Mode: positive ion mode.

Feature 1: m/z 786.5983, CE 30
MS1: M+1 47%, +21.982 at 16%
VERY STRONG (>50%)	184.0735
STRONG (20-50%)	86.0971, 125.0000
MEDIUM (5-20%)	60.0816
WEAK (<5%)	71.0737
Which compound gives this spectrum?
PC 36:2, C44H84NO8P, [M+H]+; phosphatidylcholine by its class-specific fragments. Eluted at 9.0 min.
Peaks: 60.0816 C3H10N+; 86.0971 C5H12N+; 125.0000 C2H6O4P+; 184.0735 C5H15NO4P+

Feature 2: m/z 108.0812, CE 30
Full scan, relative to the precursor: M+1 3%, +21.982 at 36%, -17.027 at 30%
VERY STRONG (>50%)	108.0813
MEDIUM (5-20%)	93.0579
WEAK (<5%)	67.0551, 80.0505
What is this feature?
The ion is C7H10N+. Eluted at 8.9 min.
Peaks: 67.0551 C5H7+ (loss of C2H3N); 80.0505 C5H6N+ (loss of C2H4); 93.0579 C6H7N+•; 108.0813 C7H10N+ precursor

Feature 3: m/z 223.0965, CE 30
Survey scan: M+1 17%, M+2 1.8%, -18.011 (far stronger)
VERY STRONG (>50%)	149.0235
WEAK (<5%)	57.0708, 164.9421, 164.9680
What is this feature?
Ion C12H15O4+, likely [M+H]+ of C12H14O4; structure open. Class: Benzene and substituted derivatives. Eluted at 8.9 min.
Ranked candidates for C12H14O4 [M+H]+: 47% Diethyl phthalate, CCOC(=O)c1ccccc1C(=O)OCC; 19% Monobutyl phthalate, CCCCOC(=O)c1ccccc1C(=O)O; 34% none of these
Peaks: 149.0235 C8H5O3+ (loss of C4H10O)

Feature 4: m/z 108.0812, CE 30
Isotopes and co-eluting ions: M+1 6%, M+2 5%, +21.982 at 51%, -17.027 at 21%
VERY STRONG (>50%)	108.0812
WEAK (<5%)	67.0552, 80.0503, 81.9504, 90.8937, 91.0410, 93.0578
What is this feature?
The ion is C7H10N+. Eluted at 9.0 min.
Peaks: 67.0552 C5H7+ (loss of C2H3N); 80.0503 C5H6N+ (loss of C2H4); 93.0578 C6H7N+•; 108.0812 C7H10N+ precursor

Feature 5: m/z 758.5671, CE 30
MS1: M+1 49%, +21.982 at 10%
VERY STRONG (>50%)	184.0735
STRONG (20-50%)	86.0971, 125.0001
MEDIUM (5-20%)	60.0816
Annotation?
Fragments are those of a phosphatidylcholine. Mass fits PC 34:2, C42H80NO8P, as [M+H]+. Eluted at 8.9 min.
Peaks: 60.0816 C3H10N+; 86.0971 C5H12N+; 125.0001 C2H6O4P+; 184.0735 C5H15NO4P+

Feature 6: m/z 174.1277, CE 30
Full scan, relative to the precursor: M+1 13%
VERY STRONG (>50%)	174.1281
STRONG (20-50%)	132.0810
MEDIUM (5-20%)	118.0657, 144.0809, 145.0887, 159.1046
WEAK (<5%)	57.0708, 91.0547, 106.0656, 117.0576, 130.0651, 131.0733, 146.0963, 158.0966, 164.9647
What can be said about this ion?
[M+H]+, C12H15N, CC1=CC(C)(C)Nc2ccccc21, 2,2,4-Trimethyl-1,2-dihydroquinoline [level 2]. Class: Organoheterocyclic compounds > Quinolines and derivatives. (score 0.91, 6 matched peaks). Eluted at 8.8 min.
Peaks: 118.0657 C8H8N+ (loss of C4H8); 132.0810 C9H10N+ (loss of C3H6); 144.0809 C10H10N+ (loss of C2H6); 145.0887 C10H11N+•; 158.0966 C11H12N+ (loss of CH4); 159.1046 C11H13N+•; 174.1281 C12H16N+ precursor

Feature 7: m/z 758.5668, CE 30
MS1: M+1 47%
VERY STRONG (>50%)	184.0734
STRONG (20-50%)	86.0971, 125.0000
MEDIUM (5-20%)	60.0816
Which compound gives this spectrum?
Fragments are those of a phosphatidylcholine. Mass fits PC 34:2, C42H80NO8P, as [M+H]+. Eluted at 8.8 min.
Peaks: 60.0816 C3H10N+; 86.0971 C5H12N+; 125.0000 C2H6O4P+; 184.0734 C5H15NO4P+

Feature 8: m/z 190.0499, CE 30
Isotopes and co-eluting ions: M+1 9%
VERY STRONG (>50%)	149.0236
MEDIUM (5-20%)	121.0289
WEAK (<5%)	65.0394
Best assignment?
The ion is C10H8NO3+. Eluted at 8.9 min.
Peaks: 121.0289 C7H5O2+ (loss of C3H3NO); 149.0236 C8H5O3+ (loss of C2H3N)

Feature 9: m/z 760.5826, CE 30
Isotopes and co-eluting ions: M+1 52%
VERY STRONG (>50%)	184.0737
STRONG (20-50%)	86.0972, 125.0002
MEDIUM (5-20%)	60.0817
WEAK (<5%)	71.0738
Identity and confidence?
Fragments are those of a phosphatidylcholine. Mass fits PC 34:1, C42H82NO8P, as [M+H]+. Eluted at 8.9 min.
Peaks: 60.0817 C3H10N+; 86.0972 C5H12N+; 125.0002 C2H6O4P+; 184.0737 C5H15NO4P+

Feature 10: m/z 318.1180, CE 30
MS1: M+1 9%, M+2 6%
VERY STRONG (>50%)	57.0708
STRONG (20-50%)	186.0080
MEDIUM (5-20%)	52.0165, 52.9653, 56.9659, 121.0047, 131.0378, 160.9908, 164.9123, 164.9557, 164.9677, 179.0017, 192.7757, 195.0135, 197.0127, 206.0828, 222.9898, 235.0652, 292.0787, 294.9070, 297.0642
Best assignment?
Not annotated. Eluted at 8.8 min.

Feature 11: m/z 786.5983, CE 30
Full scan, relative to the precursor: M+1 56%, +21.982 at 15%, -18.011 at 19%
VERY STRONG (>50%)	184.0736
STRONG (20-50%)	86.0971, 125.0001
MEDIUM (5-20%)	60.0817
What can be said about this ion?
Lipid: PC 36:2 (C44H84NO8P, [M+H]+). Eluted at 8.8 min.
Peaks: 60.0817 C3H10N+; 86.0971 C5H12N+; 125.0001 C2H6O4P+; 184.0736 C5H15NO4P+

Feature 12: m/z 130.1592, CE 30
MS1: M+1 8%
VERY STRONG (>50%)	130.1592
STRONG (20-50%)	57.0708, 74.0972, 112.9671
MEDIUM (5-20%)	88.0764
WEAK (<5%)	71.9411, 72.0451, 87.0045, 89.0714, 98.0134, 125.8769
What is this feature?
The ion is C8H20N+. Class: Organonitrogen compounds. Eluted at 8.7 min.
Peaks: 57.0708 C4H9+ (loss of C4H11N); 74.0972 C4H12N+ (loss of C4H8); 130.1592 C8H20N+ precursor

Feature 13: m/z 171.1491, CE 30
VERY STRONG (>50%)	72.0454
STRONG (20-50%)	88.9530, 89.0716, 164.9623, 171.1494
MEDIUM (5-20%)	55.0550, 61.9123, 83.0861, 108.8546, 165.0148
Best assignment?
Ion C9H19N2O+, likely [M+H]+ of C9H18N2O; structure open. Eluted at 8.8 min.
Ranked candidates for C9H18N2O [M+H]+: 25% 3-Cyclohexyl-1,1-dimethylurea, CN(C)C(=O)NC1CCCCC1; 75% none of these
Peaks: 55.0550 C4H7+ (loss of C5H12N2O); 72.0454 C3H6NO+ (loss of C6H13N); 83.0861 C6H11+ (loss of C3H8N2O); 89.0716 C3H9N2O+ (loss of C6H10); 171.1494 C9H19N2O+ precursor

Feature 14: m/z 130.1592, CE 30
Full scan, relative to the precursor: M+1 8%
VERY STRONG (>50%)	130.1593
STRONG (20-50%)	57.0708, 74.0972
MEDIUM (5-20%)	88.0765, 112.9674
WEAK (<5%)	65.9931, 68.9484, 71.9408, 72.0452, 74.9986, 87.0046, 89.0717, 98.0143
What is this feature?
The ion is C8H20N+. Class: Organonitrogen compounds. Eluted at 8.9 min.
Peaks: 57.0708 C4H9+ (loss of C4H11N); 74.0972 C4H12N+ (loss of C4H8); 130.1593 C8H20N+ precursor

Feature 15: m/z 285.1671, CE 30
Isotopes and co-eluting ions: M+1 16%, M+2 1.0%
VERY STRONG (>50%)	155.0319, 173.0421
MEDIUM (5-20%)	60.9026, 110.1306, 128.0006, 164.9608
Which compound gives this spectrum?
No annotation. Eluted at 8.7 min.

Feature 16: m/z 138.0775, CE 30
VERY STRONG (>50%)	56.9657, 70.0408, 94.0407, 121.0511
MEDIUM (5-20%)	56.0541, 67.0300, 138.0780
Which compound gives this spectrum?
The ion is C5H8N5+. Eluted at 8.9 min.
Peaks: 67.0300 C3H3N2+ (loss of C2H5N3); 94.0407 C4H4N3+ (loss of CH4N2); 121.0511 C5H5N4+ (loss of NH3); 138.0780 C5H8N5+ precursor

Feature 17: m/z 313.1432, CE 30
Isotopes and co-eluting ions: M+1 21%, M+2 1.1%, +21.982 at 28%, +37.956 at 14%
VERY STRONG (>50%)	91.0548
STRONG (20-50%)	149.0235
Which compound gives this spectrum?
Benzyl butyl phthalate, CCCCOC(=O)c1ccccc1C(=O)OCc1ccccc1 or a close isomer (C19H20O4, [M+H]+). Class: Benzene and substituted derivatives. Eluted at 8.9 min.
Ranked candidates for C19H20O4 [M+H]+: 96% Benzyl butyl phthalate, CCCCOC(=O)c1ccccc1C(=O)OCc1ccccc1; 4% none of these
Peaks: 91.0548 C7H7+; 149.0235 C8H5O3+ (loss of C11H16O)

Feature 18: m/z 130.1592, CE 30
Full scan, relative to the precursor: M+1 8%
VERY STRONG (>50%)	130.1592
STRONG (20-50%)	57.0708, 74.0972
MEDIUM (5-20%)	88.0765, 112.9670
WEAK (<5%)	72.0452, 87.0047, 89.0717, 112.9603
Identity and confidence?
The ion is C8H20N+. Class: Organonitrogen compounds. Eluted at 9.0 min.
Peaks: 57.0708 C4H9+ (loss of C4H11N); 74.0972 C4H12N+ (loss of C4H8); 130.1592 C8H20N+ precursor

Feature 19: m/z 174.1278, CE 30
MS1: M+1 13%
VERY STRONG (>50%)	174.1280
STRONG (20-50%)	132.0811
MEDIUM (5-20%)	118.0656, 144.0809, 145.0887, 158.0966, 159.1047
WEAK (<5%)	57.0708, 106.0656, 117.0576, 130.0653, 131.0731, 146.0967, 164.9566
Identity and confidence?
Level 2: 2,2,4-Trimethyl-1,2-dihydroquinoline | C12H15N | [M+H]+ | CC1=CC(C)(C)Nc2ccccc21. Belongs to Organoheterocyclic compounds / Quinolines and derivatives. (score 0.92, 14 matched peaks). Eluted at 9.0 min.
Peaks: 57.0708 C4H9+ (loss of C8H7N); 106.0656 C7H8N+ (loss of C5H8); 118.0656 C8H8N+ (loss of C4H8); 130.0653 C9H8N+ (loss of C3H8); 132.0811 C9H10N+ (loss of C3H6); 144.0809 C10H10N+ (loss of C2H6); 145.0887 C10H11N+•; 146.0967 C10H12N+ (loss of C2H4); 158.0966 C11H12N+ (loss of CH4); 159.1047 C11H13N+•; 174.1280 C12H16N+ precursor

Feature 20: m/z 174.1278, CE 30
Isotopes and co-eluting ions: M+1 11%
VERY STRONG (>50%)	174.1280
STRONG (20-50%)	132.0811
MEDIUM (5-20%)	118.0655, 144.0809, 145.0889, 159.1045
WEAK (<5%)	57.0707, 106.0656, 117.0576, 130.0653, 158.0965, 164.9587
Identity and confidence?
Neutral formula C12H15N ([M+H]+); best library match 2,2,4-Trimethyl-1,2-dihydroquinoline, SMILES CC1=CC(C)(C)Nc2ccccc21. (Quinolines and derivatives). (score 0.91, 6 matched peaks). Eluted at 8.7 min.
Peaks: 118.0655 C8H8N+ (loss of C4H8); 132.0811 C9H10N+ (loss of C3H6); 144.0809 C10H10N+ (loss of C2H6); 145.0889 C10H11N+•; 158.0965 C11H12N+ (loss of CH4); 159.1045 C11H13N+•; 174.1280 C12H16N+ precursor

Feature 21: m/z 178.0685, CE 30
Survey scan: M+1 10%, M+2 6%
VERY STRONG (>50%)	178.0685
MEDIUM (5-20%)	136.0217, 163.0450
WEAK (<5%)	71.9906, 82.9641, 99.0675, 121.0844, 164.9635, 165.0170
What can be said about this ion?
Ion C10H12NS+, likely [M+H]+ of C10H11NS; structure open. Eluted at 9.0 min.
Ranked candidates for C10H11NS [M+H]+: 7% 2-propan-2-yl-1,3-benzothiazole, CC(C)c1nc2ccccc2s1; 4% 2-propan-2-ylthieno[2,3-b]pyridine, CC(C)c1cc2cccnc2s1; 89% none of these
Peaks: 71.9906 C2H2NS+ (loss of C8H10); 136.0217 C7H6NS+ (loss of C3H6); 163.0450 C9H9NS+•; 178.0685 C10H12NS+ precursor

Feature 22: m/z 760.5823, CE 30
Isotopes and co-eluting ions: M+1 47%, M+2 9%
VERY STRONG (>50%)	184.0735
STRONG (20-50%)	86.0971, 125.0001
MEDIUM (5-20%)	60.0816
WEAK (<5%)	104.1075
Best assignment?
[M+H]+ of PC 34:1, C42H82NO8P (rule-based lipid annotation). Eluted at 8.8 min.
Peaks: 60.0816 C3H10N+; 86.0971 C5H12N+; 125.0001 C2H6O4P+; 184.0735 C5H15NO4P+

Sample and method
Species: Homo sapiens
Instrument: Thermo Q Exactive Orbitrap
Sample metadata: method: positive mode, reversed phase; strain: T24 bladder cancer cell line; material: cultured cells; time: 24 h; chromatography: Reversed phase; Acquity UPLC HSS T3 (150 x 2.1mm,1.8um); sample source: T24 cells
Title: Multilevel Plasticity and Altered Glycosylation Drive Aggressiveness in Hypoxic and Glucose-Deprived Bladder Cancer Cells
